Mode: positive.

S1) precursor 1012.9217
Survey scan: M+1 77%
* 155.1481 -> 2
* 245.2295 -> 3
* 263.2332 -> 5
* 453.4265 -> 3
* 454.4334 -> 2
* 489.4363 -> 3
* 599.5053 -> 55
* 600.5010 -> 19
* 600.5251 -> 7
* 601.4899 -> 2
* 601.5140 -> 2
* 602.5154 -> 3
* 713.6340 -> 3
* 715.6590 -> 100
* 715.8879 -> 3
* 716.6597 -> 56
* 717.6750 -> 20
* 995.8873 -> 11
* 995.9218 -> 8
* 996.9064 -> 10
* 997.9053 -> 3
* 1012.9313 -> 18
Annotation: Ion formula C65H122NO6+; adduct and structure open. Likely class: Glycerolipids. Estimated probability 1.00. It comes off at 11.0 min. CE 20.
Peak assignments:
m/z 1012.9313 precursor
m/z 996.9064 C65H120O6+•
m/z 717.6750 C47H89O4+
m/z 716.6597 C46H86NO4+
m/z 715.6590 C47H87O4+
m/z 600.5010 C38H66NO4+
m/z 599.5053 C39H67O4+

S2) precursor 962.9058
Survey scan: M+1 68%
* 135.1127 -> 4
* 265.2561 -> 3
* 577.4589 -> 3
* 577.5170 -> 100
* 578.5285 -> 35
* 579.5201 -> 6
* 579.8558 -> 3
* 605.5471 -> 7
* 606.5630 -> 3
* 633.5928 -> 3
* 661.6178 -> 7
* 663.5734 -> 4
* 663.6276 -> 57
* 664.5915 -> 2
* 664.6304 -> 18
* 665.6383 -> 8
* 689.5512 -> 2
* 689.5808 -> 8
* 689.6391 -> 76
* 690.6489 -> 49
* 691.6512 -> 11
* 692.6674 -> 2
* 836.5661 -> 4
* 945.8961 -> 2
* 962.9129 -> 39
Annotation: Level 3: TG 58:1 | C61H116O6 | [M+NH4]+. Only the total of carbons and double bonds is known. It comes off at 11.2 min. CE 20.
Peak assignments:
m/z 962.9129 precursor
m/z 663.6276 C43H83O4+
m/z 605.5471 C39H73O4+
m/z 577.5170 C37H69O4+

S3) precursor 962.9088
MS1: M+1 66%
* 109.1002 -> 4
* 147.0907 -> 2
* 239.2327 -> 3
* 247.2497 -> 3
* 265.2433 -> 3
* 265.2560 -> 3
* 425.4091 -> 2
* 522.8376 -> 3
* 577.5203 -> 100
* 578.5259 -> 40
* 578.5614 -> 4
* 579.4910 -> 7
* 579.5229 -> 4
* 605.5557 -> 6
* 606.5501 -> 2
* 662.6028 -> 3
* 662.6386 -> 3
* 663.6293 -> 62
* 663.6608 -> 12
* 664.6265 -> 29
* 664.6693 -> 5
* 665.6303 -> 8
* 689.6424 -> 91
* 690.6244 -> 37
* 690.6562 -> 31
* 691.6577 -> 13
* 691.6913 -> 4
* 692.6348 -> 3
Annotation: Ion formula C61H120NO6+; adduct and structure open. Estimated probability 1.00. It comes off at 11.2 min. CE 20.
Peak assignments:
m/z 689.6424 C45H85O4+
m/z 664.6265 C42H82NO4+
m/z 663.6293 C43H83O4+
m/z 577.5203 C37H69O4+

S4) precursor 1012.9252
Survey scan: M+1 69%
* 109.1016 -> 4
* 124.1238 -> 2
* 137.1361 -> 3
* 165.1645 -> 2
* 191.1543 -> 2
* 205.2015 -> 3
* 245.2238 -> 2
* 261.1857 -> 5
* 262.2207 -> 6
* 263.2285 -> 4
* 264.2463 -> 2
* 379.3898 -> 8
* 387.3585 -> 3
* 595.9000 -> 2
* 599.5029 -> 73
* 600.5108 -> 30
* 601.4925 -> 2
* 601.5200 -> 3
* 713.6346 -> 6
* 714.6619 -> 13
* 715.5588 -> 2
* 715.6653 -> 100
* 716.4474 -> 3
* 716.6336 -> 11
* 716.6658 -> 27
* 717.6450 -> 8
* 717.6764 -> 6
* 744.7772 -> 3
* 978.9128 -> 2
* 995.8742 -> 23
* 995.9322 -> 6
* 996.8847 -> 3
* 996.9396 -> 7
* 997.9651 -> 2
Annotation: Ion formula C65H122NO6+; adduct and structure open. Likely class: Glycerolipids. Estimated probability 1.00. It comes off at 11.1 min. CE 20.
Peak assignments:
m/z 717.6764 C47H89O4+
m/z 716.6336 C46H84O5+•
m/z 714.6619 C43H88NO6+
m/z 600.5108 C39H68O4+•
m/z 599.5029 C39H67O4+
m/z 261.1857 C17H25O2+

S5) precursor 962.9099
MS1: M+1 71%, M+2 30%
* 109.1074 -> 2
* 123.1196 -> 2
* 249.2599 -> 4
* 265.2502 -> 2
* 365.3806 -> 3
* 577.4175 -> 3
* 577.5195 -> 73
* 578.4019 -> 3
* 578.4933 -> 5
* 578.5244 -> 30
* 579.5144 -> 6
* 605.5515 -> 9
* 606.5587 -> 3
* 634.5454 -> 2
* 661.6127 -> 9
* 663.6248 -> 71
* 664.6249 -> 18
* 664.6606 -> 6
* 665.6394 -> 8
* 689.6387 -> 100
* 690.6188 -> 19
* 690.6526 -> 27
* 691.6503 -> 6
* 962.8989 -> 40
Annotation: triacylglycerol; TG 58:1; C61H116O6; [M+NH4]+. It comes off at 11.2 min. CE 20.
Peak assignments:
m/z 690.6188 C44H82O5+•
m/z 664.6606 C43H86NO3+
m/z 664.6249 C42H82NO4+
m/z 663.6248 C43H83O4+
m/z 661.6127 C43H81O4+
m/z 605.5515 C39H73O4+
m/z 577.5195 C37H69O4+

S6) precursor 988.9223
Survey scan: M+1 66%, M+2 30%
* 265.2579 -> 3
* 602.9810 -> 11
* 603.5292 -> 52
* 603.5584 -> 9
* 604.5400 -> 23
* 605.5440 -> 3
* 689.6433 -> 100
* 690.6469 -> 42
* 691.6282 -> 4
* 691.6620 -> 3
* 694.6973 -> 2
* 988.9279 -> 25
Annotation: [M+NH4]+ of TG 60:2, C63H118O6 (rule-based lipid annotation). It comes off at 11.2 min. CE 20.
Peak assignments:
m/z 988.9279 precursor
m/z 689.6433 C45H85O4+
m/z 604.5400 C39H72O4+•

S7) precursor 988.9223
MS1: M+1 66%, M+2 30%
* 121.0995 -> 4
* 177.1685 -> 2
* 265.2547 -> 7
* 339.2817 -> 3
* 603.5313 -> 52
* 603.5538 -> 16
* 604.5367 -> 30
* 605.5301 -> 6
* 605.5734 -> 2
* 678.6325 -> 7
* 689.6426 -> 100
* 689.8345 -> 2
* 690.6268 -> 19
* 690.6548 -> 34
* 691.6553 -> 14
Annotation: Lipid: TG 60:2 (C63H118O6, [M+NH4]+). Sum composition; the individual chains are not resolved. It comes off at 11.2 min. CE 20.
Peak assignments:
m/z 689.6426 C45H85O4+
m/z 603.5538 C36H75O6+
m/z 603.5313 C39H71O4+

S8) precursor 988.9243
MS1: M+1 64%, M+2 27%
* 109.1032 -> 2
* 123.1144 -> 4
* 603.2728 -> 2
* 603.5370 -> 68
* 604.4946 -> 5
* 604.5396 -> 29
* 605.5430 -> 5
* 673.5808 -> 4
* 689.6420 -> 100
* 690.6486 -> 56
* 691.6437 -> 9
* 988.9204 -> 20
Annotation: triacylglycerol; TG 60:2; C63H118O6; [M+NH4]+. It comes off at 11.2 min. CE 20.
Peak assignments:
m/z 988.9204 precursor
m/z 689.6420 C45H85O4+
m/z 603.5370 C39H71O4+

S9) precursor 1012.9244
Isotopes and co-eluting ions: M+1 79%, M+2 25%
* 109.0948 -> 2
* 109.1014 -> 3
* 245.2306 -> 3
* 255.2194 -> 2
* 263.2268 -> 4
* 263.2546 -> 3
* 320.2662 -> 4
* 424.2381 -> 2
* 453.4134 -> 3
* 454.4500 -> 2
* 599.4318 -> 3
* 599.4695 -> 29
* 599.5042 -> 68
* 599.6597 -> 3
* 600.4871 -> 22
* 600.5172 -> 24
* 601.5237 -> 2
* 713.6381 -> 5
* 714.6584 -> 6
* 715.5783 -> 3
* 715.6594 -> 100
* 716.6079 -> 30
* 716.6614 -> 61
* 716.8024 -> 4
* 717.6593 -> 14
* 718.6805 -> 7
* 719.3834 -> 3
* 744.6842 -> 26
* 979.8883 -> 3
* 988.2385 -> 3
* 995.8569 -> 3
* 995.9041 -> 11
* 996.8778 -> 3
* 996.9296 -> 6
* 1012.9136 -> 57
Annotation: Ion formula C65H122NO6+; adduct and structure open. Likely class: Glycerolipids. Estimated probability 1.00. It comes off at 11.1 min. CE 20.
Peak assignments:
m/z 995.9041 C65H119O6+ (NH3 lost)
m/z 744.6842 C48H90NO4+
m/z 717.6593 C46H87NO4+•
m/z 716.8024 C50H102N+
m/z 715.6594 C47H87O4+
m/z 714.6584 C43H88NO6+
m/z 600.5172 C35H70NO6+
m/z 599.5042 C39H67O4+

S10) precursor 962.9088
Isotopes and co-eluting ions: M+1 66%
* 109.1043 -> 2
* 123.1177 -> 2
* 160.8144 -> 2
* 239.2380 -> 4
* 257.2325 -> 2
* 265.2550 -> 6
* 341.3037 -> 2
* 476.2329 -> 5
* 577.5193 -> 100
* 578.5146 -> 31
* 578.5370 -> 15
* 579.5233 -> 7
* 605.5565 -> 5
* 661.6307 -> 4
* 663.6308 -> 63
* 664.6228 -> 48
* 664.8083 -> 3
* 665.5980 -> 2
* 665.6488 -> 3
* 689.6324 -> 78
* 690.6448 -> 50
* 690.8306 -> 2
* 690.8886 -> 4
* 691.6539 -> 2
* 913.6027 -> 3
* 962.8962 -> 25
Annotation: Ion formula C61H120NO6+; adduct and structure open. Estimated probability 1.00. It comes off at 11.2 min. CE 20.
Peak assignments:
m/z 689.6324 C44H83NO4+•
m/z 664.6228 C42H82NO4+
m/z 663.6308 C43H83O4+
m/z 578.5146 C36H68NO4+
m/z 577.5193 C37H69O4+

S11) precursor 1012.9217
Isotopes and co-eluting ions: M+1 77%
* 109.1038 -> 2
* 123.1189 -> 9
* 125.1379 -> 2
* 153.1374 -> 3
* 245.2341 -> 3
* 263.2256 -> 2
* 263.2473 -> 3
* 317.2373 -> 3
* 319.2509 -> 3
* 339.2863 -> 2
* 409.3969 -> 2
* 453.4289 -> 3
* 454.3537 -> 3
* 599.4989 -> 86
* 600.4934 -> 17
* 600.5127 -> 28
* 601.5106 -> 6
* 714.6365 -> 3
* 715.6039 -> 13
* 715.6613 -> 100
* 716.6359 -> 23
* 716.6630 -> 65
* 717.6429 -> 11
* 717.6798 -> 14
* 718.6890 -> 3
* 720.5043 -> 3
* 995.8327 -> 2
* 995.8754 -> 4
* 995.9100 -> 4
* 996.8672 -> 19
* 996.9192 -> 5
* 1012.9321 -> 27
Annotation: triacylglycerol; TG 62:4; C65H118O6; [M+NH4]+. It comes off at 11.0 min. CE 20.
Peak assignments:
m/z 1012.9321 precursor
m/z 717.6798 C47H89O4+
m/z 717.6429 C46H85O5+
m/z 715.6613 C47H87O4+
m/z 600.5127 C39H68O4+•

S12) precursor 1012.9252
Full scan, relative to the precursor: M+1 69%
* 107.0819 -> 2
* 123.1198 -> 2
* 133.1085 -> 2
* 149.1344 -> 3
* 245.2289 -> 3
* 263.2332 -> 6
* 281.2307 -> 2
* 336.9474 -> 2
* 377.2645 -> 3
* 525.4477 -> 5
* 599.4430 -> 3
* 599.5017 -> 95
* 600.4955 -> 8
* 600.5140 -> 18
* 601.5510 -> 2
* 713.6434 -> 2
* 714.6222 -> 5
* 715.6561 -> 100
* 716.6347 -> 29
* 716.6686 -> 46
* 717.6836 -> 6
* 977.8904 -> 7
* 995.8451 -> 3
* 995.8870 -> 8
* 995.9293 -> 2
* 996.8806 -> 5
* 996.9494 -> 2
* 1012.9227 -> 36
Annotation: triacylglycerol; TG 62:4; C65H118O6; [M+NH4]+. It comes off at 11.1 min. CE 20.
Peak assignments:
m/z 1012.9227 precursor
m/z 977.8904 C65H117O5+ (H2O + NH3 lost)
m/z 716.6686 C47H88O4+•
m/z 716.6347 C46H84O5+•
m/z 715.6561 C47H87O4+
m/z 600.5140 C39H68O4+•
m/z 600.4955 C38H66NO4+
m/z 599.5017 C39H67O4+

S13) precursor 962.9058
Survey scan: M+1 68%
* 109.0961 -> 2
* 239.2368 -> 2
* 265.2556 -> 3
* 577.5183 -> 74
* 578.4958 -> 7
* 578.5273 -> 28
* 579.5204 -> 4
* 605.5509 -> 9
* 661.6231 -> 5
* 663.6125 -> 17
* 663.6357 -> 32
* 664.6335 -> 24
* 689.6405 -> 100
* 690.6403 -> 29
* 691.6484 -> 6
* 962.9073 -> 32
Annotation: Ion formula C61H120NO6+; adduct and structure open. Estimated probability 1.00. It comes off at 11.2 min. CE 20.
Peak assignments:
m/z 962.9073 precursor
m/z 690.6403 C44H84NO4+
m/z 689.6405 C45H85O4+
m/z 605.5509 C39H73O4+
m/z 577.5183 C37H69O4+

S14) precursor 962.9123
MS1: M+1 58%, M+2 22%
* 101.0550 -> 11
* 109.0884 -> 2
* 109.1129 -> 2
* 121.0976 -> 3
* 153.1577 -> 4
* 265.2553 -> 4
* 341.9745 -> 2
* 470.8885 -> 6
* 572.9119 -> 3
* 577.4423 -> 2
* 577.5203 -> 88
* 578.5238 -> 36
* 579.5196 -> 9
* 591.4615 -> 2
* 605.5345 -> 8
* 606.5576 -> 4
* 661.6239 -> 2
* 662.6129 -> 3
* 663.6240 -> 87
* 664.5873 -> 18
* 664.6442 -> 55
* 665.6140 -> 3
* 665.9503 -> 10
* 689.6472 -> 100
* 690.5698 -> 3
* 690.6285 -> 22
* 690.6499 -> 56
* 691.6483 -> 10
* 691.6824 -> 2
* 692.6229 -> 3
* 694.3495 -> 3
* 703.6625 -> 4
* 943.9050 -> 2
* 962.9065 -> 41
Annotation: Level 3: TG 58:1 | C61H116O6 | [M+NH4]+. It comes off at 11.1 min. CE 20.
Peak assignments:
m/z 962.9065 precursor
m/z 689.6472 C45H85O4+
m/z 664.5873 C41H78NO5+
m/z 577.5203 C37H69O4+

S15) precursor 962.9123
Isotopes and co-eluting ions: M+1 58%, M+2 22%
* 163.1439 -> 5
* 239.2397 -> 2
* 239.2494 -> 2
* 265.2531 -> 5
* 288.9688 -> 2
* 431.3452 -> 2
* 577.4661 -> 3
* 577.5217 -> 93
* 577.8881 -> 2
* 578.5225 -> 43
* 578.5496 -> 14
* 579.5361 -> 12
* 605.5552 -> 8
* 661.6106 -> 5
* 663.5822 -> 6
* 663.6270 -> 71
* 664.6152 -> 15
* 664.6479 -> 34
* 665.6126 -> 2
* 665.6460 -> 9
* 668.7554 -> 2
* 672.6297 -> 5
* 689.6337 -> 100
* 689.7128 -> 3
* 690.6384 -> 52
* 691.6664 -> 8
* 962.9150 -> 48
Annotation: Ion formula C61H120NO6+; adduct and structure open. Likely class: Glycerolipids. Estimated probability 1.00. It comes off at 11.1 min. CE 20.
Peak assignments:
m/z 962.9150 precursor
m/z 690.6384 C44H84NO4+
m/z 689.6337 C44H83NO4+•
m/z 665.6460 C43H85O4+
m/z 663.6270 C43H83O4+
m/z 661.6106 C43H81O4+
m/z 579.5361 C37H71O4+
m/z 578.5496 C37H72NO3+
m/z 577.5217 C37H69O4+
m/z 265.2531 C18H33O+

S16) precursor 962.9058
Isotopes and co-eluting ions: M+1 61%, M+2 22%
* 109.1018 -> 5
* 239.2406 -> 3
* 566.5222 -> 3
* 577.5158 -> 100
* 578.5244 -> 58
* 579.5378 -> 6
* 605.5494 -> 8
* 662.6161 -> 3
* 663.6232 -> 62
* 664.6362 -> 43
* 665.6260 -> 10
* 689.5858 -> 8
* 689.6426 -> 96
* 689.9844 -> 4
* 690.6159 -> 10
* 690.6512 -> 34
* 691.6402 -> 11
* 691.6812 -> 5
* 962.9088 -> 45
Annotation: Lipid: TG 58:1 (C61H116O6, [M+NH4]+). Only the total of carbons and double bonds is known. It comes off at 11.2 min. CE 20.
Peak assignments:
m/z 962.9088 precursor
m/z 690.6159 C44H82O5+•
m/z 689.6426 C45H85O4+
m/z 605.5494 C39H73O4+
m/z 579.5378 C37H71O4+
m/z 577.5158 C37H69O4+
m/z 109.1018 C8H13+

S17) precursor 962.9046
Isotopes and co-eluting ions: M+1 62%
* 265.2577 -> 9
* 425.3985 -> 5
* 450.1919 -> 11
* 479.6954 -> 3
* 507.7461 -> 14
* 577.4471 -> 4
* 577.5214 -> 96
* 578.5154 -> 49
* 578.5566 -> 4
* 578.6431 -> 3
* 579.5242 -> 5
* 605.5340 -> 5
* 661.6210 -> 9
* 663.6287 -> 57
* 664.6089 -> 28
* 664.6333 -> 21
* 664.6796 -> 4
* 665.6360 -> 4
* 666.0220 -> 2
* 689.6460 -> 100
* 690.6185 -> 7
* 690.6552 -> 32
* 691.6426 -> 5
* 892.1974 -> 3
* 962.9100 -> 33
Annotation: Ion formula C61H120NO6+; adduct and structure open. Estimated probability 1.00. It comes off at 11.2 min. CE 20.
Peak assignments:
m/z 962.9100 precursor
m/z 689.6460 C45H85O4+
m/z 663.6287 C43H83O4+
m/z 578.5154 C36H68NO4+
m/z 577.5214 C37H69O4+
m/z 425.3985 C27H53O3+

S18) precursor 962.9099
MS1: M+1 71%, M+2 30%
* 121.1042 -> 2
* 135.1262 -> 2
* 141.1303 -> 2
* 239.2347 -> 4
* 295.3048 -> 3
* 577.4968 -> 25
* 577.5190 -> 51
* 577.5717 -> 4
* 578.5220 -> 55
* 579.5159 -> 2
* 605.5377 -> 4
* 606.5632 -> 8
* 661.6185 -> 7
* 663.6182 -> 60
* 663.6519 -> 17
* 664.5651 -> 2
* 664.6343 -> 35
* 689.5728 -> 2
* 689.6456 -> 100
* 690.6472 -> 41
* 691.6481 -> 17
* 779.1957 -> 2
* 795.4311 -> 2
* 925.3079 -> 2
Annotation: Ion formula C61H120NO6+; adduct and structure open. Likely class: Glycerolipids. Estimated probability 1.00. It comes off at 11.2 min. CE 20.
Peak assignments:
m/z 689.6456 C45H85O4+
m/z 577.5190 C37H69O4+

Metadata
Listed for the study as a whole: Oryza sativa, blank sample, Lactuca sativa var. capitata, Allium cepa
MS platform: Waters Xevo G2 Q-Tof
Sample: organism: Oryza sativa; cultivar: Tachisuzuka; tissue: caryopsis
Data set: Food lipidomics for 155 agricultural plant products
